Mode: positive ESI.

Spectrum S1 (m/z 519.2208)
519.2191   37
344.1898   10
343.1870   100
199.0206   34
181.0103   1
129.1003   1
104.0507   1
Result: C25H36NaO10+; most likely C25H36O10 as [M+Na]+. No structure assigned.
Fragment ions: 199.0206 C6H8NaO6+; 343.1870 C19H28NaO4+; 519.2191 C25H36NaO10+ precursor

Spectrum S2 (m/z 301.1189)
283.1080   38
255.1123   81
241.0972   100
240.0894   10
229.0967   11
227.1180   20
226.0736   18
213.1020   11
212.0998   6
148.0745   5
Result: C16H17N2O4+; most likely C16H16N2O4 as [M+H]+. No structure assigned.
Fragment ions: 148.0745 C9H10NO+; 213.1020 C13H13N2O+ (loss of C3H4O3); 226.0736 C13H10N2O2+•; 227.1180 C14H15N2O+ (loss of C2H2O3); 229.0967 C13H13N2O2+ (loss of C3H4O2); 240.0894 C14H12N2O2+•; 241.0972 C14H13N2O2+ (loss of C2H4O2); 255.1123 C15H15N2O2+ (loss of CH2O2); 283.1080 C16H15N2O3+ (loss of H2O)
Possible structures for C16H16N2O4 [M+H]+ (probability): C=CC1=C(C)C(=CC2=NC(=O)C(CCC(=O)O)=C2C)NC1=O 16%; other 84%

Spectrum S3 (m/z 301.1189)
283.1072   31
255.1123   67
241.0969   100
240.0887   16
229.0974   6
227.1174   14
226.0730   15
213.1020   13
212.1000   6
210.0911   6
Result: C16H17N2O4+; most likely C16H16N2O4 as [M+H]+. No structure assigned.
Fragment ions: 210.0911 C14H12NO+ (loss of C2H5NO3); 213.1020 C13H13N2O+ (loss of C3H4O3); 226.0730 C13H10N2O2+•; 227.1174 C14H15N2O+ (loss of C2H2O3); 229.0974 C13H13N2O2+ (loss of C3H4O2); 240.0887 C14H12N2O2+•; 241.0969 C14H13N2O2+ (loss of C2H4O2); 255.1123 C15H15N2O2+ (loss of CH2O2); 283.1072 C16H15N2O3+ (loss of H2O)
Possible structures for C16H16N2O4 [M+H]+ (probability): C=CC1=C(C)C(=CC2=NC(=O)C(CCC(=O)O)=C2C)NC1=O 16%; other 84%

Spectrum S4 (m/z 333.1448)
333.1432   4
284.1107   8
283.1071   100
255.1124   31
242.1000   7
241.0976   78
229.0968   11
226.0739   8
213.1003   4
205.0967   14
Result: C17H21N2O5+; most likely C17H20N2O5 as [M+H]+. No structure assigned.
Fragment ions: 205.0967 C11H13N2O2+; 229.0968 C13H13N2O2+; 241.0976 C14H13N2O2+ (loss of C3H8O3); 255.1124 C15H15N2O2+ (loss of C2H6O3); 283.1071 C16H15N2O3+ (loss of CH6O2); 333.1432 C17H21N2O5+ precursor

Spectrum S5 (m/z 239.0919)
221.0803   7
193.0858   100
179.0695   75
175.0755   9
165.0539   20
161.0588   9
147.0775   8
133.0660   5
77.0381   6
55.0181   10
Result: C12H15O5+; most likely C12H14O5 as [M+H]+. No structure assigned.
Fragment ions: 55.0181 C3H3O+; 77.0381 C6H5+; 161.0588 C10H9O2+ (loss of C2H6O3); 165.0539 C9H9O3+ (loss of C3H6O2); 175.0755 C11H11O2+ (loss of CH2O2 + H2O); 179.0695 C10H11O3+ (loss of C2H4O2); 193.0858 C11H13O3+ (loss of CH2O2); 221.0803 C12H13O4+ (loss of H2O)
Possible structures for C12H14O5 [M+H]+ (probability): 3-carboxy-4-methyl-5-propylene-2-furanpropanoic acid, CC=Cc1oc(CCC(=O)O)c(C(=O)O)c1C 40%; 3,4-dimethyl-5-carboxyethyl-2-furanacrylic acid, Cc1c(C=CC(=O)O)oc(CCC(=O)O)c1C 5%; other 55%

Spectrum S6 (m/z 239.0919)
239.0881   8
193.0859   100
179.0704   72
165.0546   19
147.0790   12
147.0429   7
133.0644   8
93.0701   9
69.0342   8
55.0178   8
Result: C12H15O5+; most likely C12H14O5 as [M+H]+. No structure assigned.
Fragment ions: 55.0178 C3H3O+; 69.0342 C4H5O+; 93.0701 C7H9+; 133.0644 C9H9O+; 147.0429 C9H7O2+ (loss of C3H8O3); 165.0546 C9H9O3+ (loss of C3H6O2); 179.0704 C10H11O3+ (loss of C2H4O2); 193.0859 C11H13O3+ (loss of CH2O2)
Possible structures for C12H14O5 [M+H]+ (probability): 3-carboxy-4-methyl-5-propylene-2-furanpropanoic acid, CC=Cc1oc(CCC(=O)O)c(C(=O)O)c1C 40%; 3,4-dimethyl-5-carboxyethyl-2-furanacrylic acid, Cc1c(C=CC(=O)O)oc(CCC(=O)O)c1C 5%; other 55%

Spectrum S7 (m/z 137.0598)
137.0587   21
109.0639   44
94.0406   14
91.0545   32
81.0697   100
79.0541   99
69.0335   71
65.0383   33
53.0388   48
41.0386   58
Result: The ion is C8H9O2+.
Fragment ions: 41.0386 C3H5+ (loss of C5H4O2); 53.0388 C4H5+ (loss of C4H4O2); 65.0383 C5H5+ (loss of C3H4O2); 69.0335 C4H5O+ (loss of C4H4O); 79.0541 C6H7+ (loss of C2H2O2); 81.0697 C6H9+ (loss of C2O2); 91.0545 C7H7+ (loss of CH2O2); 94.0406 C6H6O+•; 109.0639 C7H9O+ (loss of CO); 137.0587 C8H9O2+ precursor

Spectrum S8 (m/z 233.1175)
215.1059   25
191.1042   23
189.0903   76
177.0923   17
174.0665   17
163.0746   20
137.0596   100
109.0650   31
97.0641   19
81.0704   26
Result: The ion is C14H17O3+.
Fragment ions: 81.0704 C6H9+; 97.0641 C6H9O+; 109.0650 C7H9O+; 137.0596 C8H9O2+ (loss of C6H8O); 163.0746 C10H11O2+ (loss of C4H6O); 174.0665 C11H10O2+•; 189.0903 C12H13O2+ (loss of C2H4O); 215.1059 C14H15O2+ (loss of H2O)

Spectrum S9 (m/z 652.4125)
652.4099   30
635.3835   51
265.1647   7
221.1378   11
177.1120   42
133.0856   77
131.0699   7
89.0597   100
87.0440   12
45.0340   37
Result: [M+NH4]+ of C28H58O15. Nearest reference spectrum HO-PEG14-OH, OCCOCCOCCOCCOCCOCCOCCOCCOCCOCCOCCOCCOCCOCCO; the fit is partial, so an isomer is as likely.
Fragment ions: 87.0440 C4H7O2+; 89.0597 C4H9O2+; 131.0699 C6H11O3+; 133.0856 C6H13O3+; 177.1120 C8H17O4+; 221.1378 C10H21O5+; 652.4099 C28H62NO15+ precursor

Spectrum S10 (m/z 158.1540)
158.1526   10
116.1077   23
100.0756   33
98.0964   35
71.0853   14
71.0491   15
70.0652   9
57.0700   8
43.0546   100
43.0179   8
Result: C9H20NO+; most likely C9H19NO as [M+H]+. No structure assigned.
Fragment ions: 43.0179 C2H3O+; 43.0546 C3H7+; 57.0700 C4H9+; 70.0652 C4H8N+ (loss of C5H12O); 71.0491 C4H7O+ (loss of C5H13N); 71.0853 C5H11+ (loss of C4H9NO); 98.0964 C6H12N+ (loss of C3H8O); 100.0756 C5H10NO+ (loss of C4H10); 116.1077 C6H14NO+ (loss of C3H6); 158.1526 C9H20NO+ precursor

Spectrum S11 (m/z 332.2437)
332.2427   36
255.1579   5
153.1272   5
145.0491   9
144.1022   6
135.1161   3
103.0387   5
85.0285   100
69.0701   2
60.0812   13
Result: acylcarnitine; CAR 10:0;O; C17H33NO5; [M+H]+. The places of the oxygens and of any double bond are not determined.
Fragment ions: 60.0812 C3H10N+; 85.0285 C4H5O2+; 103.0387 C4H7O3+; 144.1022 C7H14NO2+; 145.0491 C6H9O4+; 153.1272 C10H17O+; 255.1579 C14H23O4+ (loss of C3H11NO); 332.2427 C17H34NO5+ precursor

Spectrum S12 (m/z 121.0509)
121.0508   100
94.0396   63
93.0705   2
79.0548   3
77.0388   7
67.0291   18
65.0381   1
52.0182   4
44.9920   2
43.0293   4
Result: Putatively Purine (C5H4N4, [M+H]+): c1ncc2nc[nH]c2n1. Belongs to Organoheterocyclic compounds > Imidazopyrimidines.
Fragment ions: 52.0182 C3H2N+ (loss of C2H3N3); 67.0291 C3H3N2+ (loss of C2H2N2); 94.0396 C4H4N3+ (loss of HCN); 121.0508 C5H5N4+ precursor

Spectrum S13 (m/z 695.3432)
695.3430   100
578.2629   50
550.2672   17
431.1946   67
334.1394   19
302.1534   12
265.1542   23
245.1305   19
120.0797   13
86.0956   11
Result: Ion C33H44FN10O6+; neutral C33H43FN10O6, RDBE 17; structure open.
Fragment ions: 86.0956 C5H12N+; 120.0797 C8H10N+; 265.1542 C14H21N2O3+; 695.3430 C33H44FN10O6+ precursor

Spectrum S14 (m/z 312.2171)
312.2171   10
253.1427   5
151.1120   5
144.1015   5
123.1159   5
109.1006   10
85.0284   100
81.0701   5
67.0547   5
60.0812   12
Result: Level 3: CAR 10:2 | C17H29NO4 | [M+H]+. Double-bond position and branching are not determined.
Fragment ions: 60.0812 C3H10N+; 67.0547 C5H7+; 81.0701 C6H9+; 85.0284 C4H5O2+; 109.1006 C8H13+; 123.1159 C9H15+; 144.1015 C7H14NO2+; 151.1120 C10H15O+; 253.1427 C14H21O4+ (loss of C3H9N); 312.2171 C17H30NO4+ precursor

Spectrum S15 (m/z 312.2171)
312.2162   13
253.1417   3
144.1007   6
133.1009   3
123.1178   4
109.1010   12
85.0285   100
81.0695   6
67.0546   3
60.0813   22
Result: Fragments are those of a acylcarnitine. Mass fits CAR 10:2, C17H29NO4, as [M+H]+. Double-bond position and branching are not determined.
Fragment ions: 60.0813 C3H10N+; 81.0695 C6H9+; 85.0285 C4H5O2+; 109.1010 C8H13+; 144.1007 C7H14NO2+; 312.2162 C17H30NO4+ precursor

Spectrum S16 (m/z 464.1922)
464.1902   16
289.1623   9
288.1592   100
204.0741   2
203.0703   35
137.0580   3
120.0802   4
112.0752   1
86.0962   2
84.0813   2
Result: C23H30NO9+; most likely C23H29NO9 as [M+H]+. No structure assigned. Class: Organooxygen compounds.
Fragment ions: 120.0802 C8H10N+; 203.0703 C12H11O3+; 288.1592 C17H22NO3+; 464.1902 C23H30NO9+ precursor
Possible structures for C23H29NO9 [M+H]+ (probability): COc1cc(C=CC=CC(=O)N2CCCCC2)ccc1OC1OC(C(=O)O)C(O)C(O)C1O (in silico) 20%; other 80%

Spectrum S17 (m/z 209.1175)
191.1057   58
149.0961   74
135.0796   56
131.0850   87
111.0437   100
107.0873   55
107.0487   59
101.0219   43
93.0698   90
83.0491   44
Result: The ion is C12H17O3+.
Fragment ions: 83.0491 C5H7O+; 93.0698 C7H9+; 107.0487 C7H7O+; 111.0437 C6H7O2+ (loss of C6H10O); 131.0850 C10H11+ (loss of C2H6O3); 135.0796 C9H11O+ (loss of C3H6O2); 149.0961 C10H13O+ (loss of C2H4O2); 191.1057 C12H15O2+ (loss of H2O)

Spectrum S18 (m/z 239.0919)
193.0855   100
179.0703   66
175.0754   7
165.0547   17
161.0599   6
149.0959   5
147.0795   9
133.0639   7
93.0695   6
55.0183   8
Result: C12H15O5+; most likely C12H14O5 as [M+H]+. No structure assigned.
Fragment ions: 55.0183 C3H3O+; 93.0695 C7H9+; 133.0639 C9H9O+; 147.0795 C10H11O+ (loss of C2H4O4); 149.0959 C10H13O+ (loss of C2H2O4); 161.0599 C10H9O2+ (loss of C2H6O3); 165.0547 C9H9O3+ (loss of C3H6O2); 175.0754 C11H11O2+ (loss of CH2O2 + H2O); 179.0703 C10H11O3+ (loss of C2H4O2); 193.0855 C11H13O3+ (loss of CH2O2)
Possible structures for C12H14O5 [M+H]+ (probability): 3-carboxy-4-methyl-5-propylene-2-furanpropanoic acid, CC=Cc1oc(CCC(=O)O)c(C(=O)O)c1C 40%; 3,4-dimethyl-5-carboxyethyl-2-furanacrylic acid, Cc1c(C=CC(=O)O)oc(CCC(=O)O)c1C 5%; other 55%

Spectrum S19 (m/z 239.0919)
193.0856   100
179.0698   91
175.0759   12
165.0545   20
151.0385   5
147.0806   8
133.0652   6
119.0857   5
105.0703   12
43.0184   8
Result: C12H15O5+; most likely C12H14O5 as [M+H]+. No structure assigned.
Fragment ions: 43.0184 C2H3O+; 105.0703 C8H9+; 119.0857 C9H11+; 133.0652 C9H9O+; 147.0806 C10H11O+ (loss of C2H4O4); 151.0385 C8H7O3+ (loss of C4H8O2); 165.0545 C9H9O3+ (loss of C3H6O2); 175.0759 C11H11O2+ (loss of CH2O2 + H2O); 179.0698 C10H11O3+ (loss of C2H4O2); 193.0856 C11H13O3+ (loss of CH2O2)
Possible structures for C12H14O5 [M+H]+ (probability): 3-carboxy-4-methyl-5-propylene-2-furanpropanoic acid, CC=Cc1oc(CCC(=O)O)c(C(=O)O)c1C 40%; 3,4-dimethyl-5-carboxyethyl-2-furanacrylic acid, Cc1c(C=CC(=O)O)oc(CCC(=O)O)c1C 5%; other 55%

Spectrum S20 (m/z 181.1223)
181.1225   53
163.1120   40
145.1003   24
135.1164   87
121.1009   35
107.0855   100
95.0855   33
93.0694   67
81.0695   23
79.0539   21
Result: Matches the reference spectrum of Dihydroactinidiolide. Formula C11H16O2, ion [M+H]+, structure CC1(C)CCCC2(C)OC(=O)C=C12.
Fragment ions: 79.0539 C6H7+; 81.0695 C6H9+; 93.0694 C7H9+ (loss of C4H8O2); 95.0855 C7H11+ (loss of C4H6O2); 107.0855 C8H11+ (loss of C3H6O2); 121.1009 C9H13+ (loss of C2H4O2); 135.1164 C10H15+ (loss of CH2O2); 145.1003 C11H13+ (loss of 2 H2O); 163.1120 C11H15O+ (loss of H2O); 181.1225 C11H17O2+ precursor

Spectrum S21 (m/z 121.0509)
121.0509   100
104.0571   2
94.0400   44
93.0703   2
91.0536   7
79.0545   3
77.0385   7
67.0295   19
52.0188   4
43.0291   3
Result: C5H4N4, [M+H]+: Purine or an isomer (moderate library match). c1ncc2nc[nH]c2n1. Class: Imidazopyrimidines.
Fragment ions: 52.0188 C3H2N+ (loss of C2H3N3); 67.0295 C3H3N2+ (loss of C2H2N2); 94.0400 C4H4N3+ (loss of HCN); 121.0509 C5H5N4+ precursor

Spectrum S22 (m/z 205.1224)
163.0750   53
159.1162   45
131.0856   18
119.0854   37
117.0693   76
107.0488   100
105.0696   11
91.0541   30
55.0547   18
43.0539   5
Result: The ion is C13H17O2+. Class: Phenylpropanoic acids.
Fragment ions: 43.0539 C3H7+; 55.0547 C4H7+; 91.0541 C7H7+; 105.0696 C8H9+; 107.0488 C7H7O+ (loss of C6H10O); 117.0693 C9H9+ (loss of C4H8O2); 119.0854 C9H11+ (loss of C4H6O2); 131.0856 C10H11+ (loss of C3H6O2); 159.1162 C12H15+ (loss of CH2O2); 163.0750 C10H11O2+ (loss of C3H6)

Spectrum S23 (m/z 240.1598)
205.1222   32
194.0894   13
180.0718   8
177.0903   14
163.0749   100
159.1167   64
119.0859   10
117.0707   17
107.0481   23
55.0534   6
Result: Formula C13H18O3, ion [M+NH4]+. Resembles 2-Hydroxyibuprofen (CC(C(=O)O)c1ccc(CC(C)(C)O)cc1) but not peak for peak; possibly an isomer.
Fragment ions: 107.0481 C7H7O+; 117.0707 C9H9+; 119.0859 C9H11+; 159.1167 C12H15+ (loss of CH7NO3); 163.0749 C10H11O2+ (loss of C3H11NO); 205.1222 C13H17O2+ (loss of H2O + NH3)

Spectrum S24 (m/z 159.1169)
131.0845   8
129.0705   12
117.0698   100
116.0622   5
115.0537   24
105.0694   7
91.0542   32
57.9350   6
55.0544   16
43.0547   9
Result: The ion is C12H15+.
Fragment ions: 43.0547 C3H7+; 55.0544 C4H7+; 91.0542 C7H7+ (loss of C5H8); 105.0694 C8H9+ (loss of C4H6); 115.0537 C9H7+ (loss of C3H8); 117.0698 C9H9+ (loss of C3H6); 129.0705 C10H9+ (loss of C2H6); 131.0845 C10H11+ (loss of C2H4)

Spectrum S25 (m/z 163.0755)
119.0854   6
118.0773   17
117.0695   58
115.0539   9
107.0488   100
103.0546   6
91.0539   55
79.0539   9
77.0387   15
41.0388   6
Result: The ion is C10H11O2+.
Fragment ions: 41.0388 C3H5+; 77.0387 C6H5+ (loss of C4H6O2); 79.0539 C6H7+ (loss of C4H4O2); 91.0539 C7H7+ (loss of C3H4O2); 103.0546 C8H7+ (loss of C2H4O2); 107.0488 C7H7O+ (loss of C3H4O); 115.0539 C9H7+ (loss of CH4O2); 117.0695 C9H9+ (loss of CH2O2); 118.0773 C9H10+•; 119.0854 C9H11+ (loss of CO2)

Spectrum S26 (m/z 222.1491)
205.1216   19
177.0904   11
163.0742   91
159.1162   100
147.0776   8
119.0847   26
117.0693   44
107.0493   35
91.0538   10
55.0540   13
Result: The ion is C13H20NO2+. Class: Phenylpropanoic acids.
Fragment ions: 55.0540 C4H7+; 91.0538 C7H7+; 107.0493 C7H7O+; 117.0693 C9H9+; 119.0847 C9H11+; 159.1162 C12H15+ (loss of CH5NO2); 163.0742 C10H11O2+ (loss of C3H9N); 177.0904 C11H13O2+ (loss of C2H7N); 205.1216 C13H17O2+ (loss of NH3)

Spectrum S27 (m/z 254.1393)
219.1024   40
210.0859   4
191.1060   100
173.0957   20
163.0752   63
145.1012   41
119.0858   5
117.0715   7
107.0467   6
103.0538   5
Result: Ibuprofen carboxy acid, CC(Cc1ccc(C(C)C(=O)O)cc1)C(=O)O; C13H16O4, [M+NH4]+. No standard was run. Class: Phenylpropanoic acids.
Fragment ions: 103.0538 C8H7+; 119.0858 C9H11+; 145.1012 C11H13+; 163.0752 C10H11O2+ (loss of C3H9NO2); 173.0957 C12H13O+ (loss of CH7NO3); 191.1060 C12H15O2+ (loss of CH5NO2)
Possible structures for C13H16O4 [M+NH4]+ (probability): Ibuprofen carboxy acid, CC(Cc1ccc(C(C)C(=O)O)cc1)C(=O)O 98%; other 2%

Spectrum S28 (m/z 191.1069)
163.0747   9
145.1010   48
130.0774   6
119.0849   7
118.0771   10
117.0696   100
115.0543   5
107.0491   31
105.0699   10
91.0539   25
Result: The ion is C12H15O2+. May be an in-source fragment.
Fragment ions: 91.0539 C7H7+; 105.0699 C8H9+ (loss of C4H6O2); 107.0491 C7H7O+ (loss of C5H8O); 115.0543 C9H7+ (loss of C3H8O2); 117.0696 C9H9+ (loss of C3H6O2); 118.0771 C9H10+•; 119.0849 C9H11+ (loss of C3H4O2); 145.1010 C11H13+ (loss of CH2O2); 163.0747 C10H11O2+ (loss of C2H4)

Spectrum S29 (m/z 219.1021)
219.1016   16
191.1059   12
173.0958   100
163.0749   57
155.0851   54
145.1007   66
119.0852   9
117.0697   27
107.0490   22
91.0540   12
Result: The ion is C13H15O3+.
Fragment ions: 91.0540 C7H7+; 107.0490 C7H7O+; 117.0697 C9H9+; 119.0852 C9H11+; 145.1007 C11H13+ (loss of C2H2O3); 155.0851 C12H11+ (loss of CH2O2 + H2O); 163.0749 C10H11O2+ (loss of C3H4O); 173.0958 C12H13O+ (loss of CH2O2); 191.1059 C12H15O2+ (loss of CO); 219.1016 C13H15O3+ precursor

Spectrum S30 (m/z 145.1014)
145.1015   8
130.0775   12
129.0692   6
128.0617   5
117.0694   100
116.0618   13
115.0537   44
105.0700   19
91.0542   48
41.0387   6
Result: The ion is C11H13+.
Fragment ions: 41.0387 C3H5+; 91.0542 C7H7+ (loss of C4H6); 105.0700 C8H9+ (loss of C3H4); 115.0537 C9H7+ (loss of C2H6); 116.0618 C9H8+•; 117.0694 C9H9+ (loss of C2H4); 129.0692 C10H9+ (loss of CH4); 130.0775 C10H10+•; 145.1015 C11H13+ precursor

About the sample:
Species: Homo sapiens
Acquired on: 6545 Q-TOF LC/MS
Dose: 40 uL injection
Title: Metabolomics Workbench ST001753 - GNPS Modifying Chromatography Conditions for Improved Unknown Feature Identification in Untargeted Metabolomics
Tags: GNPS
Repository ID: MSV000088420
